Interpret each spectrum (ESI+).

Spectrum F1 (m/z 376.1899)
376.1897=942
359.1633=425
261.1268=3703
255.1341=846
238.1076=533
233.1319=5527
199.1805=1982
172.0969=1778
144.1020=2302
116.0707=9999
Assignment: Ion C16H30N3O5S+, likely [M+H]+ of C16H29N3O5S; structure open. RT 2.5 min.
Peaks:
m/z 116.0707 C5H10NO2+
m/z 144.1020 C7H14NO2+
m/z 172.0969 C8H14NO3+
m/z 199.1805 C11H23N2O+ (loss of C5H7NO4S)
m/z 233.1319 C10H21N2O2S+ (loss of C6H9NO3)
m/z 238.1076 C12H16NO4+ (loss of C4H14N2OS)
m/z 255.1341 C12H19N2O4+ (loss of C4H11NOS)
m/z 261.1268 C11H21N2O3S+ (loss of C5H9NO2)
m/z 359.1633 C16H27N2O5S+ (loss of NH3)
m/z 376.1897 precursor

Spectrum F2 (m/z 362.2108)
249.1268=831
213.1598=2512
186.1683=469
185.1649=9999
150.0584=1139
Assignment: Ion C16H32N3O4S+, likely [M+H]+ of C16H31N3O4S; structure open. Class: Polypeptides. RT 2.3 min.
Peaks:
m/z 150.0584 C5H12NO2S+
m/z 185.1649 C10H21N2O+ (loss of C6H11NO3S)
m/z 213.1598 C11H21N2O2+ (loss of C5H11NO2S)
m/z 249.1268 C10H21N2O3S+ (loss of C6H11NO)

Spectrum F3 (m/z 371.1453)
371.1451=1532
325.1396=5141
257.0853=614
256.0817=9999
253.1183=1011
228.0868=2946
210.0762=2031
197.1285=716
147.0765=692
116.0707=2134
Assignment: Ion C16H23N2O8+, likely [M+H]+ of C16H22N2O8; structure open. Class: Carboxylic acids and derivatives. RT 2.0 min.
Peaks:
m/z 116.0707 C5H10NO2+
m/z 147.0765 C5H11N2O3+
m/z 197.1285 C10H17N2O2+ (loss of C6H6O6)
m/z 210.0762 C10H12NO4+ (loss of C6H11NO4)
m/z 228.0868 C10H14NO5+ (loss of C6H9NO3)
m/z 253.1183 C12H17N2O4+ (loss of C4H6O4)
m/z 256.0817 C11H14NO6+ (loss of C5H9NO2)
m/z 325.1396 C15H21N2O6+ (loss of CH2O2)
m/z 371.1451 precursor

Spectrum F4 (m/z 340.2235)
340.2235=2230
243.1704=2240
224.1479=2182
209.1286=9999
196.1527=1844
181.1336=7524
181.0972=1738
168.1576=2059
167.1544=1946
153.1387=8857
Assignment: Ion C17H30N3O4+, likely [M+H]+ of C17H29N3O4; structure open. RT 2.5 min.
Peaks:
m/z 153.1387 C9H17N2+ (loss of C8H13NO4)
m/z 167.1544 C10H19N2+ (loss of C7H11NO4)
m/z 181.0972 C9H13N2O2+ (loss of C8H17NO2)
m/z 181.1336 C10H17N2O+ (loss of C7H13NO3)
m/z 209.1286 C11H17N2O2+ (loss of C6H13NO2)
m/z 243.1704 C12H23N2O3+ (loss of C5H7NO)
m/z 340.2235 precursor

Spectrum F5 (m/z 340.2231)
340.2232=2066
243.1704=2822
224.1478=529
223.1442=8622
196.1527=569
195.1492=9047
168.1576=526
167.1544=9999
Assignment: Ion formula probably C17H30N3O4+. RT 2.2 min.
Peaks:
m/z 167.1544 C10H19N2+ (loss of C7H11NO4)
m/z 195.1492 C11H19N2O+ (loss of C6H11NO3)
m/z 223.1442 C12H19N2O2+ (loss of C5H11NO2)
m/z 243.1704 C12H23N2O3+ (loss of C5H7NO)
m/z 340.2232 precursor

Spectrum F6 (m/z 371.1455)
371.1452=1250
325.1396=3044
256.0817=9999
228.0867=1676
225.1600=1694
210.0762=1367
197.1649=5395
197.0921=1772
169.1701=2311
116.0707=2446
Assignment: Ion formula probably C16H23N2O8+. RT 2.1 min.
Peaks:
m/z 116.0707 C5H10NO2+
m/z 197.0921 C9H13N2O3+ (loss of C7H10O5)
m/z 210.0762 C10H12NO4+ (loss of C6H11NO4)
m/z 225.1600 C12H21N2O2+ (loss of C4H2O6)
m/z 228.0867 C10H14NO5+ (loss of C6H9NO3)
m/z 256.0817 C11H14NO6+ (loss of C5H9NO2)
m/z 325.1396 C15H21N2O6+ (loss of CH2O2)
m/z 371.1452 precursor

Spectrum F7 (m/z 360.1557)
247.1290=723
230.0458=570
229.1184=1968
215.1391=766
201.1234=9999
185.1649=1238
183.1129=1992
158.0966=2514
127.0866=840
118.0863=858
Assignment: Ion C18H22N3O5+, likely [M+H]+ of C18H21N3O5; structure open. RT 2.1 min.
Peaks:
m/z 118.0863 C5H12NO2+
m/z 127.0866 C6H11N2O+
m/z 158.0966 C11H12N+
m/z 183.1129 C9H15N2O2+ (loss of C9H7NO3)
m/z 201.1234 C9H17N2O3+ (loss of C9H5NO2)
m/z 229.1184 C10H17N2O4+ (loss of C8H5NO)
m/z 230.0458 C12H8NO4+ (loss of C6H14N2O)

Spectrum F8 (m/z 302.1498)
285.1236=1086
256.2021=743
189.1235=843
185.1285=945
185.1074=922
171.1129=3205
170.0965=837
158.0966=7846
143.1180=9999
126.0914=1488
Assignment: Ion C16H20N3O3+, likely [M+H]+ of C16H19N3O3; structure open. RT 1.9 min.
Structure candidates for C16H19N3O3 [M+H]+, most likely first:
CC(NC(=O)C1Cc2c([nH]c3ccccc23)C(C)N1)C(=O)O (in silico): 16%
other: 84%
Peaks:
m/z 126.0914 C7H12NO+ (loss of C9H8N2O2)
m/z 143.1180 C7H15N2O+ (loss of C9H5NO2)
m/z 158.0966 C11H12N+ (loss of C5H8N2O3)
m/z 170.0965 C12H12N+ (loss of C4H8N2O3)
m/z 171.1129 C8H15N2O2+ (loss of C8H5NO)
m/z 185.1074 C12H13N2+ (loss of C4H7NO3)
m/z 285.1236 C16H17N2O3+ (loss of NH3)

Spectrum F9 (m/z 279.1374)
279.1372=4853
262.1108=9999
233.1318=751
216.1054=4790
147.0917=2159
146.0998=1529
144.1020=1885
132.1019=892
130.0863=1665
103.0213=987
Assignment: Composition C11H23N2O4S+; not identified further. RT 2.0 min.
Peaks:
m/z 103.0213 C4H7OS+ (loss of C7H16N2O3)
m/z 130.0863 C6H12NO2+ (loss of C5H11NO2S)
m/z 132.1019 C6H14NO2+ (loss of C5H9NO2S)
m/z 144.1020 C7H14NO2+ (loss of C4H9NO2S)
m/z 146.0998 C7H16NS+ (loss of C4H7NO4)
m/z 147.0917 C9H11N2+ (loss of C2H12O4S)
m/z 216.1054 C10H18NO2S+ (loss of CH5NO2)
m/z 233.1318 C10H21N2O2S+ (loss of CH2O2)
m/z 262.1108 C11H20NO4S+ (loss of NH3)
m/z 279.1372 precursor

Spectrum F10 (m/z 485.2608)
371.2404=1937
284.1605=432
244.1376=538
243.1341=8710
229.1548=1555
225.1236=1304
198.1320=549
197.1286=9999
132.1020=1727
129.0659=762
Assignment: Composition C22H37N4O8+; not identified further. RT 2.0 min.
Peaks:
m/z 129.0659 C5H9N2O2+
m/z 132.1020 C6H14NO2+
m/z 197.1286 C10H17N2O2+
m/z 225.1236 C11H17N2O3+
m/z 229.1548 C11H21N2O3+
m/z 243.1341 C11H19N2O4+
m/z 284.1605 C13H22N3O4+

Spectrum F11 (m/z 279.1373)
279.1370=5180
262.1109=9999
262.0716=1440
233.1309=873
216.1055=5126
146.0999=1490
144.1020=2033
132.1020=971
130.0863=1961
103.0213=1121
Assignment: Composition C11H23N2O4S+; not identified further. RT 2.1 min.
Peaks:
m/z 103.0213 C4H7OS+ (loss of C7H16N2O3)
m/z 130.0863 C6H12NO2+ (loss of C5H11NO2S)
m/z 132.1020 C6H14NO2+ (loss of C5H9NO2S)
m/z 144.1020 C7H14NO2+ (loss of C4H9NO2S)
m/z 146.0999 C7H16NS+ (loss of C4H7NO4)
m/z 216.1055 C10H18NO2S+ (loss of CH5NO2)
m/z 262.1109 C11H20NO4S+ (loss of NH3)
m/z 279.1370 precursor

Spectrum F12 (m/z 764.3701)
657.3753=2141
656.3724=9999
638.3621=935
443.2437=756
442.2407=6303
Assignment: Unassigned. RT 2.3 min.

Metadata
Organism: Streptomyces sp. BK042
Acquired on: Q Exactive
Material: culture supernatant
Method: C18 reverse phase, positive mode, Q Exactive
Medium: R2A
Extract: methanol-water (1:1)
Strain: Streptomyces sp. BK042
Title: Populus trees 153 microbial isolates
